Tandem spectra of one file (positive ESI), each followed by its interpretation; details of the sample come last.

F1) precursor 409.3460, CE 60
strong (>30%): 133.1011 [C10H13+] 123.0442 121.1015 [C9H13+] 119.0857 [C9H11+] 109.1015 [C8H13+] 107.0859 [C8H11+] 105.0703 [C8H9+] 95.0860 [C7H11+] 93.0705 [C7H9+] 91.0548 [C7H7+] 81.0706 [C6H9+] 79.0549 [C6H7+] 69.0707 [C5H9+] 67.0550 [C5H7+] 55.0551 [C4H7+]
medium (5-30%): 409.3474 [precursor] 391.3215 159.1168 [C12H15+] 145.1012 [C11H13+] 123.1169 [C9H15+] 95.0497 [C6H7O+] 83.0862 [C6H11+]
Call: Composition C29H45O+; not identified further. Another ion of the same compound would help confirm this. Observed at 8.7 min.

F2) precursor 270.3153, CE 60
strong (>30%): 270.3152 [precursor]
medium (5-30%): 186.2216 [C12H28N+ (C6H12 lost)] 102.1280 [C6H16N+ (C12H24 lost)] 57.0707 [C4H9+]
weak (<5%): 184.2060 [C12H26N+ (C6H14 lost)] 114.1280 [C7H16N+ (C11H24 lost)] 85.1018 [C6H13+ (C12H27N lost)] 55.0550 [C4H7+]
Call: Composition C18H40N+; not identified further. Observed at 8.5 min.

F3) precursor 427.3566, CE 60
strong (>30%): 145.1009 [C11H13+] 133.1011 [C10H13+] 121.1015 [C9H13+] 119.0858 [C9H11+] 109.1016 [C8H13+] 107.0859 [C8H11+] 105.0702 [C8H9+] 95.0860 [C7H11+] 93.0704 [C7H9+] 91.0547 [C7H7+] 81.0705 [C6H9+] 79.0549 [C6H7+] 67.0550 [C5H7+] 55.0551 [C4H7+]
medium (5-30%): 189.1639 [C14H21+] 175.1481 [C13H19+] 159.1166 [C12H15+] 147.1169 [C11H15+] 135.1171 [C10H15+] 131.0856 [C10H11+] 117.0700 [C9H9+] 69.0706 [C5H9+]
Call: Composition C29H47O2+; not identified further. Observed at 8.8 min.

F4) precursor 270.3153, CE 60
strong (>30%): 270.3152 [precursor]
medium (5-30%): 186.2217 [C12H28N+ (C6H12 lost)] 57.0707 [C4H9+]
weak (<5%): 184.2058 [C12H26N+ (C6H14 lost)] 102.1281 [C6H16N+ (C12H24 lost)] 88.0766 85.1018 [C6H13+ (C12H27N lost)] 55.0550 [C4H7+]
Call: Composition C18H40N+; not identified further. Observed at 8.7 min.

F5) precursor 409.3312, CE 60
strong (>30%): 123.0442 [C7H7O2+] 55.0551 [C4H7+]
medium (5-30%): 391.3196 163.0753 [C10H11O2+] 149.0596 [C9H9O2+] 137.0596 [C8H9O2+] 119.0855 [C9H11+] 111.0442 [C6H7O2+] 109.1016 [C8H13+] 105.0702 [C8H9+] 97.1015 [C7H13+] 95.0860 [C7H11+] 95.0497 [C6H7O+] 93.0704 [C7H9+] 91.0546 [C7H7+] 83.0863 [C6H11+] 81.0706 [C6H9+] 79.0549 [C6H7+] 69.0707 [C5H9+] 67.0550 [C5H7+] 65.0394 [C5H5+] 57.0707 [C4H9+]
Call: Ion C25H45O4+, likely [M+H]+ of C25H44O4; structure open. Observed at 8.7 min.

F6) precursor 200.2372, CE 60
strong (>30%): 200.2372 [precursor]
medium (5-30%): 116.1437 [C7H18N+ (C6H12 lost)] 57.0708 [C4H9+ (C9H21N lost)]
weak (<5%): 85.1018 [C6H13+ (C7H17N lost)]
Call: Composition C13H30N+; not identified further. Observed at 8.6 min.

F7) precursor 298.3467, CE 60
strong (>30%): 298.3465 [precursor] 57.0707 [C4H9+]
medium (5-30%): 186.2208 83.0862 [C6H11+] 71.0862 [C5H11+] 69.0706 [C5H9+] 67.0548 55.0550 [C4H7+]
weak (<5%): 187.0001 164.1999 151.9678 148.8143 130.9384 128.0260 114.9615 102.1282 [C6H16N+ (C14H28 lost)] 95.0863 81.0704 79.0549 69.0008
Call: Composition C20H44N+; not identified further. Observed at 8.6 min.

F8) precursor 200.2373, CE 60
strong (>30%): 200.2371 [precursor] 116.1437 [C7H18N+ (C6H12 lost)]
medium (5-30%): 57.0707 [C4H9+ (C9H21N lost)]
weak (<5%): 85.1019 [C6H13+ (C7H17N lost)]
Call: Composition C13H30N+; not identified further. Observed at 8.7 min.

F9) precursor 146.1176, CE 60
strong (>30%): 73.0291 [C3H5O2+ (C4H11N lost)] 64.9280
medium (5-30%): 146.1174 [precursor] 128.0497 123.9644 100.1125 [C6H14N+ (CH2O2 lost)] 91.0549 74.0972 [C4H12N+ (C3H4O2 lost)] 72.0815 [C4H10N+ (C3H6O2 lost)]
Call: Composition C7H16NO2+; not identified further. Observed at 8.7 min.

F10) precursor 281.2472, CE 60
strong (>30%): 95.0859 [C7H11+ (C11H22O2 lost)] 91.0547 [C7H7+ (C11H26O2 lost)] 81.0705 [C6H9+] 69.0706 [C5H9+] 67.0550 [C5H7+] 55.0551 [C4H7+]
medium (5-30%): 135.1172 [C10H15+ (C8H18O2 lost)] 133.1016 [C10H13+ (C8H20O2 lost)] 121.1014 [C9H13+ (C9H20O2 lost)] 119.0856 [C9H11+ (C9H22O2 lost)] 111.1169 109.1014 [C8H13+ (C10H20O2 lost)] 107.0858 [C8H11+ (C10H22O2 lost)] 105.0701 [C8H9+ (C10H24O2 lost)] 97.1017 [C7H13+ (C11H20O2 lost)] 97.0651 [C6H9O+ (C12H24O lost)] 95.0493 [C6H7O+ (C12H26O lost)] 93.0702 [C7H9+ (C11H24O2 lost)] 83.0861 [C6H11+ (C12H22O2 lost)] 79.0548 [C6H7+] 57.0707 [C4H9+]
weak (<5%): 245.2270
Call: Lipid FA 18:2 (C18H32O2, [M+H]+), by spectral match. Observed at 8.5 min.

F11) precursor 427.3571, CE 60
strong (>30%): 133.1012 [C10H13+] 121.1014 [C9H13+] 119.0856 [C9H11+] 111.0809 [C7H11O+] 109.1014 [C8H13+] 107.0859 [C8H11+] 105.0703 [C8H9+] 95.0860 [C7H11+] 93.0704 [C7H9+] 91.0548 [C7H7+] 81.0705 [C6H9+] 79.0548 [C6H7+] 67.0550 [C5H7+] 55.0551 [C4H7+]
medium (5-30%): 219.1748 [C15H23O+] 161.1323 [C12H17+] 159.1168 [C12H15+] 145.1011 [C11H13+] 135.1166 [C10H15+] 131.0855 [C10H11+] 117.0700 [C9H9+] 69.0707 [C5H9+]
Call: Composition C29H47O2+; not identified further. Observed at 8.6 min.

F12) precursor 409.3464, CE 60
strong (>30%): 145.1011 [C11H13+] 133.1012 [C10H13+] 131.0857 [C10H11+] 123.0440 121.1012 [C9H13+] 119.0858 [C9H11+] 114.0916 109.1015 [C8H13+] 107.0859 [C8H11+] 105.0704 [C8H9+] 95.0859 [C7H11+] 93.0703 [C7H9+] 91.0547 [C7H7+] 81.0705 [C6H9+] 79.0547 [C6H7+] 72.0815 69.0707 [C5H9+] 67.0550 [C5H7+] 55.0551 [C4H7+]
medium (5-30%): 409.3470 [precursor] 159.1171 [C12H15+] 147.1167 [C11H15+]
Call: Composition C29H45O+; not identified further. Observed at 8.5 min.

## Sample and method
Species: Rattus norvegicus
MS platform: Thermo Q Exactive Orbitrap
Time: 2 weeks
Health: CCl4-induced liver fibrosis
Dose: 100 mg/kg body weight
Material: feces
Sample: chromatography: Reversed phase; ACQUITY UPLC HSS T3 (100 x 2.1mm, 1.8um); concentration: 100 mg/kg (body weight)
Title: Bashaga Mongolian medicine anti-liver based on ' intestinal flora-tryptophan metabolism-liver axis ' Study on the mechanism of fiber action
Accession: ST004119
